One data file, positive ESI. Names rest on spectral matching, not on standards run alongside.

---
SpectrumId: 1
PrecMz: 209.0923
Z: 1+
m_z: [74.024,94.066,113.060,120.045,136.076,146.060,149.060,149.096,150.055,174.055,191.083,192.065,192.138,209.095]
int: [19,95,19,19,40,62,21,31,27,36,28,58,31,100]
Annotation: Not annotated. Elutes at 1.6 min.

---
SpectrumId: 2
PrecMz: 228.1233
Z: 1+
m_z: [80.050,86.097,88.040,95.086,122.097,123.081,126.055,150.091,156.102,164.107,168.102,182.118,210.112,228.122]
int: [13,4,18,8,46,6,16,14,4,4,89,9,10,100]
annotation: ["C5H6N+","C5H12N+","C3H6NO2+","C7H11+","C8H12N+","C8H11O+","C6H8NO2+","C9H12NO+","C8H14NO2+","C10H14NO+","C9H14NO2+","C10H16NO2+","C11H16NO3+","C11H18NO4+ precursor"]
Annotation: Likely formula C11H17NO4 ([M+H]+, ion C11H18NO4+). (p = 0.71). Elutes at 1.1 min.

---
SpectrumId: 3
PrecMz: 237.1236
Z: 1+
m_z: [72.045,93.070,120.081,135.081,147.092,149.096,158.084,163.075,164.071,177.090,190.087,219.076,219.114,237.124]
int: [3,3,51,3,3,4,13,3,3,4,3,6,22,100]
annotation: ["C3H6NO+","C7H9+","C8H10N+","C9H11O+","C9H11N2+","C10H13O+","C10H10N2+•","C10H11O2+","C9H10NO2+",null,"C11H12NO2+",null,"C12H15N2O2+","C12H17N2O3+ precursor"]
Annotation: Ion formula C12H17N2O3+; adduct and structure open. (p = 1.00). Elutes at 1.9 min.

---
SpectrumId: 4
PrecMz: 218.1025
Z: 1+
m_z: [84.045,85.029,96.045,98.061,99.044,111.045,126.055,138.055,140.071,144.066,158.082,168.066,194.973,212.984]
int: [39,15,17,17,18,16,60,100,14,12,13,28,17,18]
annotation: ["C4H6NO+","C4H5O2+","C5H6NO+","C5H8NO+","C5H7O2+","C6H7O2+","C6H8NO2+","C7H8NO2+","C7H10NO2+","C6H10NO3+","C7H12NO3+","C8H10NO3+",null,null]
Annotation: Ion formula C9H16NO5+; adduct and structure open. Possibly formed in the source. (p = 1.00). Elutes at 1.3 min.

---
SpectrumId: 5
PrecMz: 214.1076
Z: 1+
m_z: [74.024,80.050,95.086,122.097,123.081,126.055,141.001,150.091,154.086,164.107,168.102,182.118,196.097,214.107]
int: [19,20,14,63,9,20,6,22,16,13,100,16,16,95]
annotation: ["C2H4NO2+","C5H6N+","C7H11+","C8H12N+","C8H11O+","C6H8NO2+",null,"C9H12NO+","C8H12NO2+",null,"C9H14NO2+",null,"C10H14NO3+","C10H16NO4+ precursor"]
Annotation: Putatively kainic acid (C10H15NO4, [M+H]+): C=C(C)C1CNC(C(=O)O)C1CC(=O)O. Elutes at 1.6 min.

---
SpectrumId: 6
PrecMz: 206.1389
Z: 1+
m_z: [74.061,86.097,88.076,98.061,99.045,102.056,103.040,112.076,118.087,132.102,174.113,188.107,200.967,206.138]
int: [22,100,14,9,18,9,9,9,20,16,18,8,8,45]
annotation: ["C3H8NO+","C5H12N+","C4H10NO+","C5H8NO+","C5H7O2+","C4H8NO2+","C4H7O3+","C6H10NO+","C5H12NO2+","C6H14NO2+","C8H16NO3+",null,null,"C9H20NO4+ precursor"]
Annotation: Ion formula C9H20NO4+; adduct and structure open. (p = 0.99). Elutes at 1.3 min.

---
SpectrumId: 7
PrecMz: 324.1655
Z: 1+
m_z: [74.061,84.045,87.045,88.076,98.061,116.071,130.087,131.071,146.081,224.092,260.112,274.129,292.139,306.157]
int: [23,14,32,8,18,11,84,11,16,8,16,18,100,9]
annotation: ["C3H8NO+","C4H6NO+","C4H7O2+","C4H10NO+","C5H8NO+","C5H10NO2+","C6H12NO2+","C6H11O3+","C6H12NO3+","C11H14NO4+",null,"C12H20NO6+","C12H22NO7+",null]
Annotation: Ion formula C13H26NO8+; adduct and structure open. (p = 1.00). Elutes at 1.4 min.

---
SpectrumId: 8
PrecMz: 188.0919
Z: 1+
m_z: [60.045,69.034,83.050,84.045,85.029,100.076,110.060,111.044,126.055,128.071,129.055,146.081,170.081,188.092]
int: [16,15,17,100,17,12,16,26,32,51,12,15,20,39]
annotation: ["C2H6NO+","C4H5O+","C5H7O+","C4H6NO+","C4H5O2+","C5H10NO+","C6H8NO+","C6H7O2+","C6H8NO2+","C6H10NO2+","C6H9O3+","C6H12NO3+","C8H12NO3+","C8H14NO4+ precursor"]
Annotation: Ion formula C8H14NO4+; adduct and structure open. Class: Organooxygen compounds. (p = 1.00). Elutes at 1.4 min.

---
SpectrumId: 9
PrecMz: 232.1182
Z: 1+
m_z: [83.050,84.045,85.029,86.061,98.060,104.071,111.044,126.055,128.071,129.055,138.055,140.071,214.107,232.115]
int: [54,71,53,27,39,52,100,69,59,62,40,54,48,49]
annotation: ["C5H7O+","C4H6NO+","C4H5O2+","C4H8NO+","C5H8NO+","C4H10NO2+","C6H7O2+","C6H8NO2+","C6H10NO2+","C6H9O3+","C7H8NO2+","C7H10NO2+","C10H16NO4+",null]
Annotation: Ion formula C10H18NO5+; adduct and structure open. (p = 1.00). Elutes at 1.2 min.

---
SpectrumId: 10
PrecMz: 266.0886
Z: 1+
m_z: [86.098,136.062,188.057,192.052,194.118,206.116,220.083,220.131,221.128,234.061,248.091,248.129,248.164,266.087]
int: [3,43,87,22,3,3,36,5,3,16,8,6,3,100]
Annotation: No confident match or formula. Elutes at 2.0 min.

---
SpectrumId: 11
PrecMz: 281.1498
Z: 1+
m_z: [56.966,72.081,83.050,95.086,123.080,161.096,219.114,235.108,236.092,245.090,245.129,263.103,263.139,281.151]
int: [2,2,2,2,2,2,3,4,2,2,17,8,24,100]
annotation: [null,"C4H10N+","C5H7O+","C7H11+","C8H11O+","C11H13O+",null,"C12H15N2O3+","C12H14NO4+",null,"C14H17N2O2+",null,"C14H19N2O3+","C14H21N2O4+ precursor"]
Annotation: Ion formula C14H21N2O4+; adduct and structure open. (p = 0.95). Elutes at 1.8 min.

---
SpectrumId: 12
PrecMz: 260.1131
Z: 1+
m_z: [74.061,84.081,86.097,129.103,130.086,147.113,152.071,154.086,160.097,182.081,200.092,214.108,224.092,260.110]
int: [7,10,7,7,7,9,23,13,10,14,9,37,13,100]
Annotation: Unknown. Elutes at 1.4 min.

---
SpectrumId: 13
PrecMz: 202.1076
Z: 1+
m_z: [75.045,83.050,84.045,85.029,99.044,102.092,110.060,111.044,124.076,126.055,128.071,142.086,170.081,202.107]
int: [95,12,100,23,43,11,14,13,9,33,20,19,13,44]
annotation: ["C3H7O2+","C5H7O+","C4H6NO+","C4H5O2+","C5H7O2+","C5H12NO+","C6H8NO+","C6H7O2+","C7H10NO+","C6H8NO2+","C6H10NO2+","C7H12NO2+","C8H12NO3+","C9H16NO4+ precursor"]
Annotation: Ion formula C9H16NO4+; adduct and structure open. (p = 1.00). Elutes at 1.3 min.

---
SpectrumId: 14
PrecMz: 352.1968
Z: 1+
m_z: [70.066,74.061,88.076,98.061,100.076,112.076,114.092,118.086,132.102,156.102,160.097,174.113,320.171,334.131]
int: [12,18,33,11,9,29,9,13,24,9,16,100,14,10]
annotation: ["C4H8N+","C3H8NO+","C4H10NO+","C5H8NO+","C5H10NO+","C6H10NO+","C6H12NO+","C5H12NO2+","C6H14NO2+","C8H14NO2+","C7H14NO3+","C8H16NO3+","C14H26NO7+",null]
Annotation: Likely formula C15H29NO8 ([M+H]+, ion C15H30NO8+). (p = 0.96). Elutes at 2.0 min.

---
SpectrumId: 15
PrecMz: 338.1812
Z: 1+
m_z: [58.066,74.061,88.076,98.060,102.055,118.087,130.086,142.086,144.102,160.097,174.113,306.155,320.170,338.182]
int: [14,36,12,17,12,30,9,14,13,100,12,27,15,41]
annotation: ["C3H8N+","C3H8NO+","C4H10NO+","C5H8NO+","C4H8NO2+","C5H12NO2+","C6H12NO2+","C7H12NO2+","C7H14NO2+","C7H14NO3+","C8H16NO3+","C13H24NO7+","C14H26NO7+","C14H28NO8+ precursor"]
Annotation: Ion formula C14H28NO8+; adduct and structure open. (p = 1.00). Elutes at 1.2 min.

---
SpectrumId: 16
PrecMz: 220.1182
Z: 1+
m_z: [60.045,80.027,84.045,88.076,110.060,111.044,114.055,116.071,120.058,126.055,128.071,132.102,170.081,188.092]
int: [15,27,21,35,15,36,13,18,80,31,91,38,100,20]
annotation: ["C2H6NO+","C5H4O+•","C4H6NO+","C4H10NO+","C6H8NO+","C6H7O2+","C5H8NO2+","C5H10NO2+","C8H8O+•","C6H8NO2+","C6H10NO2+","C6H14NO2+","C8H12NO3+","C8H14NO4+"]
Annotation: Likely formula C9H17NO5 ([M+H]+, ion C9H18NO5+). Class: Organooxygen compounds. (p = 0.99). Elutes at 1.5 min.

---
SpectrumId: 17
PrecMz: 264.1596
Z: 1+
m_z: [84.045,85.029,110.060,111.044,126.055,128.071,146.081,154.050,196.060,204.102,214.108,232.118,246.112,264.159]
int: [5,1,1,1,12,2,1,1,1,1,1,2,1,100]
annotation: ["C4H6NO+","C4H5O2+","C6H8NO+","C6H7O2+","C6H8NO2+","C6H10NO2+","C6H12NO3+","C7H8NO3+",null,"C12H14NO2+",null,null,null,"C15H22NO3+ precursor"]
Annotation: Ion formula C15H22NO3+; adduct and structure open. (p = 0.97). Elutes at 1.4 min.

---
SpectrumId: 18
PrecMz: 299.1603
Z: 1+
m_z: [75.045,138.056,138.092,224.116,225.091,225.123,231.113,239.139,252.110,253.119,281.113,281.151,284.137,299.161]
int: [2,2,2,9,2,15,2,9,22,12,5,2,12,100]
annotation: ["C3H7O2+","C7H8NO2+","C8H12NO+","C11H16N2O3+•",null,"C11H17N2O3+","C13H15N2O2+","C12H19N2O3+","C12H16N2O4+•","C12H17N2O4+",null,"C14H21N2O4+","C13H20N2O5+•","C14H23N2O5+ precursor"]
Annotation: Likely formula C14H22N2O5 ([M+H]+, ion C14H23N2O5+). (p = 0.95). Elutes at 1.5 min.

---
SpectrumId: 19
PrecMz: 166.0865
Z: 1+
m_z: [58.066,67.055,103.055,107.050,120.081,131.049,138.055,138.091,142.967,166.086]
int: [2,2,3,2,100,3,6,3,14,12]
annotation: [null,null,null,null,"C8H10N+",null,"C7H8NO2+",null,null,"C9H12NO2+ precursor"]
Annotation: Ion formula C9H12NO2+; adduct and structure open. Class: Carboxylic acids and derivatives. (p = 1.00). Elutes at 1.6 min.

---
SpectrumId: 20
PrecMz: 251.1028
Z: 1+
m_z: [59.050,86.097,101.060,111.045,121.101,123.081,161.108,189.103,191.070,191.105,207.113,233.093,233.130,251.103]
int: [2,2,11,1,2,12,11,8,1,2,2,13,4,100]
annotation: ["C3H7O+",null,"C5H9O2+","C6H7O2+","C9H13+","C8H11O+","C10H13N2+","C11H13N2O+","C11H11O3+",null,"C11H15N2O2+","C12H13N2O3+",null,"C12H15N2O4+ precursor"]
Annotation: Ion formula C12H15N2O4+; adduct and structure open. (p = 1.00). Elutes at 1.5 min.

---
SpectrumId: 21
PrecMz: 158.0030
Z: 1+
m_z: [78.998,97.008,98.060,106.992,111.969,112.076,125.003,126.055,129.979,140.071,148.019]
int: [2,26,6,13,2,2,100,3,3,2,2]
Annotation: Unknown. Elutes at 1.8 min.

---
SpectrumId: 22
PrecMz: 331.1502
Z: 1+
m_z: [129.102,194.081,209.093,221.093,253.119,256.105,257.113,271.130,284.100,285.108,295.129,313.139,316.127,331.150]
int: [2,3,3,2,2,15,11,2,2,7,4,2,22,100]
annotation: ["C6H13N2O+","C10H12NO3+","C10H13N2O3+","C11H13N2O3+","C12H17N2O4+","C11H16N2O5+•","C11H17N2O5+","C12H19N2O5+",null,null,"C14H19N2O5+","C14H21N2O6+","C13H20N2O7+•","C14H23N2O7+ precursor"]
Annotation: Likely formula C14H22N2O7 ([M+H]+, ion C14H23N2O7+). (p = 0.97). Elutes at 1.2 min.

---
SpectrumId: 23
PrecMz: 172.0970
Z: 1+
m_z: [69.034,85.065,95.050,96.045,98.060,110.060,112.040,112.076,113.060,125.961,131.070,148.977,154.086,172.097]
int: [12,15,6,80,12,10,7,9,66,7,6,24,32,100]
annotation: ["C4H5O+","C5H9O+","C6H7O+","C5H6NO+","C5H8NO+","C6H8NO+","C5H6NO2+","C6H10NO+","C6H9O2+",null,"C6H11O3+",null,"C8H12NO2+","C8H14NO3+ precursor"]
Annotation: Ion formula C8H14NO3+; adduct and structure open. (p = 0.99). Elutes at 1.4 min.

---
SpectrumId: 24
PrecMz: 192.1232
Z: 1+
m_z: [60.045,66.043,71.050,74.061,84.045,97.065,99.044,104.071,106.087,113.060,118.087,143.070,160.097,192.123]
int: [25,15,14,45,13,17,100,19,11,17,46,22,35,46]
annotation: ["C2H6NO+",null,"C4H7O+","C3H8NO+","C4H6NO+","C6H9O+","C5H7O2+","C4H10NO2+","C4H12NO2+","C6H9O2+","C5H12NO2+","C7H11O3+","C7H14NO3+","C8H18NO4+ precursor"]
Annotation: Ion formula C8H18NO4+; adduct and structure open. (p = 1.00). Elutes at 1.1 min.

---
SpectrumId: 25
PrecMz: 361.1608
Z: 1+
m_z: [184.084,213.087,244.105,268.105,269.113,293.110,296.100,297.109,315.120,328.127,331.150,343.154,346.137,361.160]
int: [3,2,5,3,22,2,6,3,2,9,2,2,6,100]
annotation: ["C8H12N2O3+•","C9H13N2O4+","C10H16N2O5+•","C12H16N2O5+•","C12H17N2O5+",null,null,"C13H17N2O6+","C13H19N2O7+","C14H20N2O7+•","C14H23N2O7+",null,null,"C15H25N2O8+ precursor"]
Annotation: Likely formula C15H24N2O8 ([M+H]+, ion C15H25N2O8+). Class: Carboxylic acids and derivatives. (p = 0.95). Elutes at 1.3 min.

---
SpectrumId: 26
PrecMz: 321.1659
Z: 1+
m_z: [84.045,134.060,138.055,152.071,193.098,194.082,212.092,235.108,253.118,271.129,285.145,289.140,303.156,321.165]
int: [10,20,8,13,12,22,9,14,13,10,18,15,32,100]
annotation: ["C4H6NO+","C8H8NO+","C7H8NO2+","C8H10NO2+","C10H13N2O2+","C10H12NO3+","C10H14NO4+","C12H15N2O3+","C12H17N2O4+","C12H19N2O5+","C13H21N2O5+","C12H21N2O6+","C13H23N2O6+","C13H25N2O7+ precursor"]
Annotation: Likely formula C13H24N2O7 ([M+H]+, ion C13H25N2O7+). (p = 0.96). Elutes at 1.1 min.

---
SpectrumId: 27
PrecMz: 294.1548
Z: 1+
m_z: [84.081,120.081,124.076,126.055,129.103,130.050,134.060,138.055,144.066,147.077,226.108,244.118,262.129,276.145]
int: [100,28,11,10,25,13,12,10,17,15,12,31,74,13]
annotation: ["C5H10N+","C8H10N+","C7H10NO+","C6H8NO2+",null,"C5H8NO3+","C8H8NO+","C7H8NO2+","C6H10NO3+",null,"C11H16NO4+","C11H18NO5+","C11H20NO6+","C12H22NO6+"]
Annotation: Likely formula C12H23NO7 ([M+H]+, ion C12H24NO7+). (p = 0.97). Elutes at 1.3 min.

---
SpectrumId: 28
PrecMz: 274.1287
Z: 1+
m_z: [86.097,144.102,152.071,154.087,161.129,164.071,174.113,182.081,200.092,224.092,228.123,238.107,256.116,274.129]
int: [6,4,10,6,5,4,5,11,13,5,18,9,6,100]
annotation: ["C5H12N+","C7H14NO2+","C8H10NO2+","C8H12NO2+",null,"C9H10NO2+","C8H16NO3+","C9H12NO3+","C9H14NO4+","C11H14NO4+","C11H18NO4+","C12H16NO4+",null,"C12H20NO6+ precursor"]
Annotation: Likely formula C12H19NO6 ([M+H]+, ion C12H20NO6+). (p = 0.90). Elutes at 1.8 min.
Possible structures for C12H19NO6 [M+H]+ (probability): 37% Mycosporine-GABA, COC1=C(NCCCC(=O)O)CC(O)(CO)CC1=O; 63% not listed

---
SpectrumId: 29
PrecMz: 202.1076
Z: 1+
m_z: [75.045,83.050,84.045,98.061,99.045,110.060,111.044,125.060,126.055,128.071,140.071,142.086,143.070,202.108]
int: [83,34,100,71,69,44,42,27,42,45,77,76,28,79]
annotation: ["C3H7O2+","C5H7O+","C4H6NO+","C5H8NO+","C5H7O2+","C6H8NO+","C6H7O2+","C7H9O2+","C6H8NO2+","C6H10NO2+","C7H10NO2+","C7H12NO2+","C7H11O3+","C9H16NO4+ precursor"]
Annotation: Ion formula C9H16NO4+; adduct and structure open. (p = 1.00). Elutes at 1.9 min.

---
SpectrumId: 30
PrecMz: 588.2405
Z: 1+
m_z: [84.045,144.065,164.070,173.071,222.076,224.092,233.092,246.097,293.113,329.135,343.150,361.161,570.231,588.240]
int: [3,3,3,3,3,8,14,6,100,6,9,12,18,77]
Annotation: No annotation. Elutes at 1.9 min.

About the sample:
Source given for the study: dissolved organic matter
Acquired on: Q Exactive Plus
Preparation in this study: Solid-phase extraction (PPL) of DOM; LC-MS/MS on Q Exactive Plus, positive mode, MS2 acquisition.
Material: dissolved organic matter, PPL extract
Project: NIOZ data for DOM interlaboratory study
Keywords: NIOZ DOM interlaboratory study data
